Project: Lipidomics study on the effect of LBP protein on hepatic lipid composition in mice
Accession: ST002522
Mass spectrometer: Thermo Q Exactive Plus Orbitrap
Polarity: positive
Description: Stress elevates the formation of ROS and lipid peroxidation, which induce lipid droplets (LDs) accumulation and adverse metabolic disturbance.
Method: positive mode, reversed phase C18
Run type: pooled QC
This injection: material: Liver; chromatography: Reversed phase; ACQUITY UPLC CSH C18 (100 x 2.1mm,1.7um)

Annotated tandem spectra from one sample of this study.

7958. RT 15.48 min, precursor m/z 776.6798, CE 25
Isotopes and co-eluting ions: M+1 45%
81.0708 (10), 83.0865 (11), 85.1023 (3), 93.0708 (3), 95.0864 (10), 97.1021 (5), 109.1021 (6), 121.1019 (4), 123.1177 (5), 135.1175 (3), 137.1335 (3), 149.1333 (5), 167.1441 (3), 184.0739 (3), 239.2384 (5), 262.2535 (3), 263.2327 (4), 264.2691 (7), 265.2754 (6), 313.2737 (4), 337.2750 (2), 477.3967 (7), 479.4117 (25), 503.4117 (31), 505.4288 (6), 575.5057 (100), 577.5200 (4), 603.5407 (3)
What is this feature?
[M+NH4]+ of TG 45:3, C48H86O6 (rule-based lipid annotation).
Peak assignments: 81.0708 C6H9+ | 83.0865 C6H11+ | 95.0864 C7H11+ | 97.1021 C7H13+ | 109.1021 C8H13+ | 123.1177 C9H15+ | 149.1333 C11H17+ | 239.2384 C16H31O+ | 477.3967 C30H53O4+ | 479.4117 C30H55O4+ | 503.4117 C32H55O4+ | 505.4288 C32H57O4+

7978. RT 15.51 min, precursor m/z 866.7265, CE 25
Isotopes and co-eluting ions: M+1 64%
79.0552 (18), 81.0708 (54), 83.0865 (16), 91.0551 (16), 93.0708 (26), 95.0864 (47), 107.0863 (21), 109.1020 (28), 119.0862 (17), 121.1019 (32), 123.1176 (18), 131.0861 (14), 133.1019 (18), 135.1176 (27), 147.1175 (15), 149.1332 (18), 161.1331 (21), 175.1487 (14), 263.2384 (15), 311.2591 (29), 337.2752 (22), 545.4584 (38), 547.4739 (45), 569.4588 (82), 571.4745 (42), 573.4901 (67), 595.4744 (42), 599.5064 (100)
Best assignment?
triacylglycerol; TG 52:7; C55H92O6; [M+NH4]+.
Peak assignments: 79.0552 C6H7+ | 81.0708 C6H9+ | 83.0865 C6H11+ | 91.0551 C7H7+ | 93.0708 C7H9+ | 95.0864 C7H11+ | 107.0863 C8H11+ | 109.1020 C8H13+ | 119.0862 C9H11+ | 123.1176 C9H15+ | 131.0861 C10H11+ | 133.1019 C10H13+ | 135.1176 C10H15+ | 147.1175 C11H15+ | 149.1332 C11H17+ | 161.1331 C12H17+ | 175.1487 C13H19+ | 263.2384 C18H31O+ | 337.2752 C21H37O3+ | 569.4588 C37H61O4+ | 571.4745 C37H63O4+ | 573.4901 C37H65O4+ | 599.5064 C39H67O4+

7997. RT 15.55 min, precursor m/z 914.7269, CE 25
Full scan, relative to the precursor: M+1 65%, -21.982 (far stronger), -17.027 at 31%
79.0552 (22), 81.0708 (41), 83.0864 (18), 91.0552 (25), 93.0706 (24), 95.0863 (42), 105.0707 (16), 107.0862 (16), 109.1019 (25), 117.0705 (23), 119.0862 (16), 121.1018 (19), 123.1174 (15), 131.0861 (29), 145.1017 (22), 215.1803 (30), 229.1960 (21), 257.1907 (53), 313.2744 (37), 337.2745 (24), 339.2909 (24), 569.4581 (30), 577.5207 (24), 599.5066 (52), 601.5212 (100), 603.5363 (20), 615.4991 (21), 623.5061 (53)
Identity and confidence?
Composition C57H97NNaO6+; not identified further. Another ion of the same compound would help confirm this. Confidence 0.93.
Peak assignments: 79.0552 C6H7+ | 81.0708 C6H9+ | 83.0864 C6H11+ | 91.0552 C7H7+ | 93.0706 C7H9+ | 95.0863 C7H11+ | 105.0707 C8H9+ | 107.0862 C8H11+ | 109.1019 C8H13+ | 117.0705 C9H9+ | 119.0862 C9H11+ | 123.1174 C9H15+ | 131.0861 C10H11+ | 145.1017 C11H13+ | 215.1803 C16H23+ | 229.1960 C17H25+ | 257.1907 C16H26NaO+ | 337.2745 C19H38NaO3+ | 569.4581 C35H62NaO4+ | 577.5207 C35H70NaO4+ | 601.5212 C37H70NaO4+ | 603.5363 C37H72NaO4+ | 615.4991 C37H68NaO5+

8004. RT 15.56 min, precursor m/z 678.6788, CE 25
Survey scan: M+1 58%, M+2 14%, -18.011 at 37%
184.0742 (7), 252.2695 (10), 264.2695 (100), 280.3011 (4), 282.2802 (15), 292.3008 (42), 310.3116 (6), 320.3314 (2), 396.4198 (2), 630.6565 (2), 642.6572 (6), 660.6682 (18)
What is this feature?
Cer 44:1;O2, C44H87NO3, [M+H]+; ceramide by its class-specific fragments.
Peak assignments: 660.6682 C44H86NO2+ loss of H2O

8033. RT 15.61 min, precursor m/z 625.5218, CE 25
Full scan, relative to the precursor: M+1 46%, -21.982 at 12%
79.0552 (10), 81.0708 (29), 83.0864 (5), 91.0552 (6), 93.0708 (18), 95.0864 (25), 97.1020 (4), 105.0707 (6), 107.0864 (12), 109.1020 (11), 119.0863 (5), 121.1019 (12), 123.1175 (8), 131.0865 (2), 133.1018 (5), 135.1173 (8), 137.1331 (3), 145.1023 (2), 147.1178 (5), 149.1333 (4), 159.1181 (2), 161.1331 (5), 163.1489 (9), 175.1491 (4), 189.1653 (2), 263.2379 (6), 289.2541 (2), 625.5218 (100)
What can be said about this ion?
Composition C41H69O4+; not identified further. Confidence 0.94.
Peak assignments: 79.0552 C6H7+ | 81.0708 C6H9+ | 83.0864 C6H11+ | 91.0552 C7H7+ | 93.0708 C7H9+ | 95.0864 C7H11+ | 97.1020 C7H13+ | 105.0707 C8H9+ | 107.0864 C8H11+ | 109.1020 C8H13+ | 119.0863 C9H11+ | 123.1175 C9H15+ | 131.0865 C10H11+ | 133.1018 C10H13+ | 135.1173 C10H15+ | 137.1331 C10H17+ | 145.1023 C11H13+ | 147.1178 C11H15+ | 149.1333 C11H17+ | 159.1181 C12H15+ | 161.1331 C12H17+ | 163.1489 C12H19+ | 175.1491 C13H19+ | 189.1653 C14H21+ | 289.2541 C20H33O+ | 625.5218 precursor
